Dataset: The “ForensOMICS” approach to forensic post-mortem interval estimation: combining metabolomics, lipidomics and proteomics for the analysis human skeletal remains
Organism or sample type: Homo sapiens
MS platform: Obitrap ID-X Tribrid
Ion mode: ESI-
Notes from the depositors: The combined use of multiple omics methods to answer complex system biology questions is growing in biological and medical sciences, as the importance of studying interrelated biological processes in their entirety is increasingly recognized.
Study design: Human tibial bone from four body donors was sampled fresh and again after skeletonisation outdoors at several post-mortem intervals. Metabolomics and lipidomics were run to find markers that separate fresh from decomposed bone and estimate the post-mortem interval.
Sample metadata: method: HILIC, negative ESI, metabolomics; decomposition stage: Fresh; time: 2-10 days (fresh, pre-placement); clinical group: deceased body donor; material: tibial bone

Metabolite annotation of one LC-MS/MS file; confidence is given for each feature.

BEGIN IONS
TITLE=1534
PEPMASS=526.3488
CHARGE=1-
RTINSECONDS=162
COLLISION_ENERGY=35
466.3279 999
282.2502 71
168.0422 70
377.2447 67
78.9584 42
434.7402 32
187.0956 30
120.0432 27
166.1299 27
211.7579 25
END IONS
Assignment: Likely formula C24H52NO6P ([M+HCOO]-, ion C25H53NO8P-). Likely class: Glycerophospholipids. Confidence 0.98.
Fragment ions: 78.9584: O3P-; 168.0422: C4H11NO4P-; 377.2447: C19H38O5P-; 466.3279: C23H49NO6P- loss of C2H4O2

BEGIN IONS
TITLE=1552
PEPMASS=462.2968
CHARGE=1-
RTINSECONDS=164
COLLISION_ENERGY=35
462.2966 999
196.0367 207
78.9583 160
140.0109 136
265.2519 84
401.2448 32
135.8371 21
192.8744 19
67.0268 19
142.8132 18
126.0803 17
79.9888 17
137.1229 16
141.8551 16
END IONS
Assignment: Composition C23H45NO6P-; not identified further. Likely class: Glycerophospholipids. Confidence 1.00.
Fragment ions: 78.9583: O3P-; 140.0109: C2H7NO4P-; 196.0367: C5H11NO5P-; 265.2519: C18H33O-; 401.2448: C21H38O5P- loss of C2H7NO; 462.2966: C23H45NO6P- (precursor)

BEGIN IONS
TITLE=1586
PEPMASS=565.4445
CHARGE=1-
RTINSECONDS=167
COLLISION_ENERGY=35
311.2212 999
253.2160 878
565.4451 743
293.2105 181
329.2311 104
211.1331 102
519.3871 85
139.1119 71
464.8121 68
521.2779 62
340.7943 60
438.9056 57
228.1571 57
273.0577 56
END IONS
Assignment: Composition C34H61O6-; not identified further. Likely class: Fatty Acyls. Confidence 0.98.
Fragment ions: 139.1119: C9H15O-; 211.1331: C12H19O3-; 253.2160: C16H29O2-; 293.2105: C18H29O3-; 311.2212: C18H31O4-; 329.2311: C18H33O5-; 565.4451: C34H61O6- (precursor)

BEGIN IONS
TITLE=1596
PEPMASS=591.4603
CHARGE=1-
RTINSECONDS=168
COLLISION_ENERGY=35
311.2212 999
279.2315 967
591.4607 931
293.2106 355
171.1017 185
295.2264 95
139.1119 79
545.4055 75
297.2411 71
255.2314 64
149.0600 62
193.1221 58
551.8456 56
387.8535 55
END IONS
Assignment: Composition C36H63O6-; not identified further. Likely class: Fatty Acyls. Confidence 0.99.
Fragment ions: 139.1119: C9H15O-; 149.0600: C9H9O2-; 171.1017: C9H15O3-; 193.1221: C12H17O2-; 255.2314: C16H31O2-; 279.2315: C18H31O2-; 293.2106: C18H29O3-; 295.2264: C18H31O3-; 297.2411: C18H33O3-; 311.2212: C18H31O4-; 591.4607: C36H63O6- (precursor)

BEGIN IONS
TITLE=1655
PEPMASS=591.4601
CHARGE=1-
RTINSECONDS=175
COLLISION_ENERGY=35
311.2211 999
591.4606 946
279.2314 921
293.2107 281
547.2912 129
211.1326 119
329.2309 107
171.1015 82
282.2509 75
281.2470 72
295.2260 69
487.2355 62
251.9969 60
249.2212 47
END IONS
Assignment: Composition C36H63O6-; not identified further. Likely class: Fatty Acyls. Confidence 1.00.
Fragment ions: 171.1015: C9H15O3-; 211.1326: C12H19O3-; 249.2212: C17H29O-; 279.2314: C18H31O2-; 281.2470: C18H33O2-; 293.2107: C18H29O3-; 295.2260: C18H31O3-; 311.2211: C18H31O4-; 329.2309: C18H33O5-; 591.4606: C36H63O6- (precursor)

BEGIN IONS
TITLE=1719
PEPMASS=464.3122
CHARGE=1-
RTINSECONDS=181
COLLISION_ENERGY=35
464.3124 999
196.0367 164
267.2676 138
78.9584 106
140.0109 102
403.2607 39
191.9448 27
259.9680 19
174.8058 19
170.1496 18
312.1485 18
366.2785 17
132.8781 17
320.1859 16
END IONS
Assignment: Composition C23H47NO6P-; not identified further. Likely class: Glycerophospholipids. Confidence 1.00.
Fragment ions: 78.9584: O3P-; 140.0109: C2H7NO4P-; 196.0367: C5H11NO5P-; 267.2676: C18H35O-; 366.2785: C18H41NO4P- loss of C5H6O2; 403.2607: C21H40O5P- loss of C2H7NO; 464.3124: C23H47NO6P- (precursor)

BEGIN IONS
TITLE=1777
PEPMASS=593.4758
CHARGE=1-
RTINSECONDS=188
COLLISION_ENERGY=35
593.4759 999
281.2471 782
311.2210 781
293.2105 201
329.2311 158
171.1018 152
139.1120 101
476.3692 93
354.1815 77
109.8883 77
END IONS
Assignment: Composition C36H65O6-; not identified further. Likely class: Fatty Acyls. Confidence 1.00.
Fragment ions: 139.1120: C9H15O-; 171.1018: C9H15O3-; 281.2471: C18H33O2-; 293.2105: C18H29O3-; 311.2210: C18H31O4-; 329.2311: C18H33O5-; 593.4759: C36H65O6- (precursor)

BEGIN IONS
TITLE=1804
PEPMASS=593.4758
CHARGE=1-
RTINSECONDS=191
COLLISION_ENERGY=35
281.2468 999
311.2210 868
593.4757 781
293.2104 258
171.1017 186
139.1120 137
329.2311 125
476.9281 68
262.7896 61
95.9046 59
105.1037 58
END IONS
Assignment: Composition C36H65O6-; not identified further. Likely class: Fatty Acyls. Confidence 1.00.
Fragment ions: 139.1120: C9H15O-; 171.1017: C9H15O3-; 281.2468: C18H33O2-; 293.2104: C18H29O3-; 311.2210: C18H31O4-; 329.2311: C18H33O5-; 593.4757: C36H65O6- (precursor)

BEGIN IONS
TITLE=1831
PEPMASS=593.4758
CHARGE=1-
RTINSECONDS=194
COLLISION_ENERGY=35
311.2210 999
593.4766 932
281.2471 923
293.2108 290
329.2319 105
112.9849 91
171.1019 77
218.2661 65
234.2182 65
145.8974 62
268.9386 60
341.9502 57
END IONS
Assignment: Composition C36H65O6-; not identified further. Likely class: Fatty Acyls. Confidence 1.00.
Fragment ions: 171.1019: C9H15O3-; 281.2471: C18H33O2-; 293.2108: C18H29O3-; 311.2210: C18H31O4-; 329.2319: C18H33O5-; 593.4766: C36H65O6- (precursor)

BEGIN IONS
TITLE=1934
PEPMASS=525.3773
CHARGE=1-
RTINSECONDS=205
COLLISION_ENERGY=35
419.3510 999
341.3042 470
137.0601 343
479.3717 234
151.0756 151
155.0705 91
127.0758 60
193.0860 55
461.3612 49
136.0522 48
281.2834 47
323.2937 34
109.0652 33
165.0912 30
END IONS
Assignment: Composition C30H53O7-; not identified further. Confidence 0.99.
Fragment ions: 127.0758: C7H11O2-; 137.0601: C8H9O2-; 151.0756: C9H11O2-; 155.0705: C8H11O3-; 193.0860: C11H13O3-; 281.2834: C19H37O-; 341.3042: C21H41O3-; 419.3510: C27H47O3-; 461.3612: C29H49O4- loss of CH2O2 + H2O; 479.3717: C29H51O5- loss of CH2O2

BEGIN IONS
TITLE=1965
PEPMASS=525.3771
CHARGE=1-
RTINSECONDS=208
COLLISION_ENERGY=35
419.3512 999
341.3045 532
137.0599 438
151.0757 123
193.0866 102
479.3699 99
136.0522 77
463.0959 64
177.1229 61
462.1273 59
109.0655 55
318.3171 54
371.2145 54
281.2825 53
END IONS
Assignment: Composition C30H53O7-; not identified further. Confidence 0.99.
Fragment ions: 109.0655: C7H9O-; 137.0599: C8H9O2-; 151.0757: C9H11O2-; 193.0866: C11H13O3-; 281.2825: C19H37O-; 341.3045: C21H41O3-; 419.3512: C27H47O3-; 479.3699: C29H51O5- loss of CH2O2

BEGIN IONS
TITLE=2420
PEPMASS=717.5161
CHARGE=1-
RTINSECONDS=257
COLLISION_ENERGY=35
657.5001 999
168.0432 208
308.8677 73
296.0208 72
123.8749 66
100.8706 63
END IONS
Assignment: SM 32:2;O2, C37H73N2O6P, [M+HCOO]-; sphingomyelin by its class-specific fragments. Only the total of carbons and double bonds is known.

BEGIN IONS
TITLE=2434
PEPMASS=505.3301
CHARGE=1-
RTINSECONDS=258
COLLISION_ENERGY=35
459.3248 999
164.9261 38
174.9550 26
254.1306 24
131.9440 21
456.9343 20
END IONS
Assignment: Composition C33H45O4-; not identified further. Confidence 0.99.
Fragment ions: 459.3248: C32H43O2- loss of CH2O2

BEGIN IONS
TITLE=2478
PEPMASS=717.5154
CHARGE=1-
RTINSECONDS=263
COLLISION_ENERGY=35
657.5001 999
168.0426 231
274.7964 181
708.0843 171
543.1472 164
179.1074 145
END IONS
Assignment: Lipid: SM 32:2;O2 (C37H73N2O6P, [M+HCOO]-).
Fragment ions: 168.0426: C4H11NO4P-; 179.1074: C11H15O2-

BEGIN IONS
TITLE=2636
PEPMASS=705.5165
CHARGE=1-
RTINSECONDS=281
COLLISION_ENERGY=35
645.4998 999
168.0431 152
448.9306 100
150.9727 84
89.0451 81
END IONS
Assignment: SM 31:1;O2, C36H73N2O6P, [M+HCOO]-; sphingomyelin by its class-specific fragments. Only the total of carbons and double bonds is known.
Fragment ions: 168.0431: C4H11NO4P-

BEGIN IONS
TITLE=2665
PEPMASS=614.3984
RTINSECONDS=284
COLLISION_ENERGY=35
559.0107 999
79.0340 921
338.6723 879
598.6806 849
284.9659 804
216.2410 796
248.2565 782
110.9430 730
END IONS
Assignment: Unknown.

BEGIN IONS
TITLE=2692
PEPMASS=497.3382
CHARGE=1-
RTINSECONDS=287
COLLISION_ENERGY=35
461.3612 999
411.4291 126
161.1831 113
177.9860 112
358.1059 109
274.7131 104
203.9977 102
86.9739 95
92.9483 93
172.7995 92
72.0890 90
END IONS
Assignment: Likely formula C29H50O4 ([M+Cl]-, ion C29H50ClO4-). Another ion of the same compound would help confirm this. Confidence 0.91.
Fragment ions: 461.3612: C29H49O4- loss of HCl

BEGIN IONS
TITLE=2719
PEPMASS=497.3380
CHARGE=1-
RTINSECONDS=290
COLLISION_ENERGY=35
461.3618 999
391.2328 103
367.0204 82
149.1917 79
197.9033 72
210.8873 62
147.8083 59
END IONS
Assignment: Likely formula C29H50O4 ([M+Cl]-, ion C29H50ClO4-). Another ion of the same compound would help confirm this. Confidence 0.91.
Fragment ions: 461.3618: C29H49O4- loss of HCl

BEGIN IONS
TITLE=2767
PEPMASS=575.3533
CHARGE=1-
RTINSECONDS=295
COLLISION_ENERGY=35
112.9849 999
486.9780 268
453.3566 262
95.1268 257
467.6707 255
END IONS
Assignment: Likely formula C29H50O4 ([M+CF3COO]-, ion C31H50F3O6-). Another ion of the same compound would help confirm this. Confidence 0.90.
Fragment ions: 112.9849: C2F3O2-

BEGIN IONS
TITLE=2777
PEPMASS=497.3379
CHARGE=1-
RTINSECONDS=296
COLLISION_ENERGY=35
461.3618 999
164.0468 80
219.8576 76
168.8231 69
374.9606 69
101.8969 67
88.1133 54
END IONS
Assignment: Likely formula C29H50O4 ([M+Cl]-, ion C29H50ClO4-). Another ion of the same compound would help confirm this. Confidence 0.91.
Fragment ions: 461.3618: C29H49O4- loss of HCl

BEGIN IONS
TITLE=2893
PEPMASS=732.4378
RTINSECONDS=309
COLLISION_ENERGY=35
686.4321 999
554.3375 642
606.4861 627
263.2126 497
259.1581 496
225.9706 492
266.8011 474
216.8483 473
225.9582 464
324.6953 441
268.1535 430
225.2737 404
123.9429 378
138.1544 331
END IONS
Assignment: Unassigned.

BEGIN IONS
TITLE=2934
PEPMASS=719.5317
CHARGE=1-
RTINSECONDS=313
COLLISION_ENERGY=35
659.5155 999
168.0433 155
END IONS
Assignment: Fragments are those of a sphingomyelin. Mass fits SM 32:1;O2, C37H75N2O6P, as [M+HCOO]-.

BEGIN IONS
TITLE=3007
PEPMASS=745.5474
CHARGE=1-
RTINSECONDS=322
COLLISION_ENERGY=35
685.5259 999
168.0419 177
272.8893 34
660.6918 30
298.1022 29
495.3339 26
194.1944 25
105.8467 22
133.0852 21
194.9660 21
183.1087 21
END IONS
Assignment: SM 34:2;O2, C39H77N2O6P, [M+HCOO]-; sphingomyelin by its class-specific fragments.
Fragment ions: 168.0419: C4H11NO4P-; 685.5259: C38H74N2O6P- loss of C2H4O2

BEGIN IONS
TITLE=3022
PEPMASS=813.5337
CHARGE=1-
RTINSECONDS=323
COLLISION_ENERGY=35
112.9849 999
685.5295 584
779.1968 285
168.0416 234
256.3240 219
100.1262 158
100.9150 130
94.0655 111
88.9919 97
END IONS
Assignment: Composition C41H79N2NaO10P-; not identified further. Another ion of the same compound would help confirm this. Confidence 0.97.
Fragment ions: 94.0655: C6H8N-; 112.9849: C2H2NaO4-

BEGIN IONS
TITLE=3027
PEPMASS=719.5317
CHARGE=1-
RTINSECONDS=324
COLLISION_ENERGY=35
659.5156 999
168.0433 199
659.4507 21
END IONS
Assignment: [M+HCOO]- of SM 32:1;O2, C37H75N2O6P (rule-based lipid annotation). Only the total of carbons and double bonds is known.

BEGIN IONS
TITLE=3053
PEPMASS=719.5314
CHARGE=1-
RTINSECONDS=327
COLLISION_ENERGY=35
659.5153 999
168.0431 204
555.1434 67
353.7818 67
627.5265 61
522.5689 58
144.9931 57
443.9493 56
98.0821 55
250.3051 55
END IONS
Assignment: [M+HCOO]- of SM 32:1;O2, C37H75N2O6P (rule-based lipid annotation).
Fragment ions: 168.0431: C4H11NO4P-

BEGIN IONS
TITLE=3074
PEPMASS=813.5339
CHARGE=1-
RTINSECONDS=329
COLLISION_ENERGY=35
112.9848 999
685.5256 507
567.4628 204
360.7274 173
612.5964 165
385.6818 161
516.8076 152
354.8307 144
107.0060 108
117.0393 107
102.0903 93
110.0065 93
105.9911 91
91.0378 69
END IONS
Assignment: Composition C41H79N2NaO10P-; not identified further. Another ion of the same compound would help confirm this. Confidence 0.96.
Fragment ions: 105.9911: C3HNNaO2-; 112.9848: C2H2NaO4-; 612.5964: C38H78NO4-

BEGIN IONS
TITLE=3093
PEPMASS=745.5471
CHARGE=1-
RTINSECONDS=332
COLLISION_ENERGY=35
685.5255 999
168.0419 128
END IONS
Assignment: [M+HCOO]- of SM 34:2;O2, C39H77N2O6P. Confidence 0.95.
Fragment ions: 168.0419: C4H11NO4P-; 685.5255: C38H74N2O6P- loss of C2H4O2

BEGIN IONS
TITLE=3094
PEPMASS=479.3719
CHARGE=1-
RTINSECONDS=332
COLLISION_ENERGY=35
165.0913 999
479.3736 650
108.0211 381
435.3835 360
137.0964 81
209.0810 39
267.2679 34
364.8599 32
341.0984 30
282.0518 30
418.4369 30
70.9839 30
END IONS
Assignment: Likely formula C29H52O5 ([M-H]-, ion C29H51O5-). Confidence 0.99.
Fragment ions: 137.0964: C9H13O-; 165.0913: C10H13O2-; 435.3835: C28H51O3- loss of CO2; 479.3736: C29H51O5- (precursor)

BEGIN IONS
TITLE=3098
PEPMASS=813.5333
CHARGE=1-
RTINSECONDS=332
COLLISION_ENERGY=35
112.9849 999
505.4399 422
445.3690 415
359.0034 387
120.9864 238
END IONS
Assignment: Composition C41H79N2NaO10P-; not identified further. Another ion of the same compound would help confirm this. Confidence 0.97.
Fragment ions: 112.9849: C2H2NaO4-
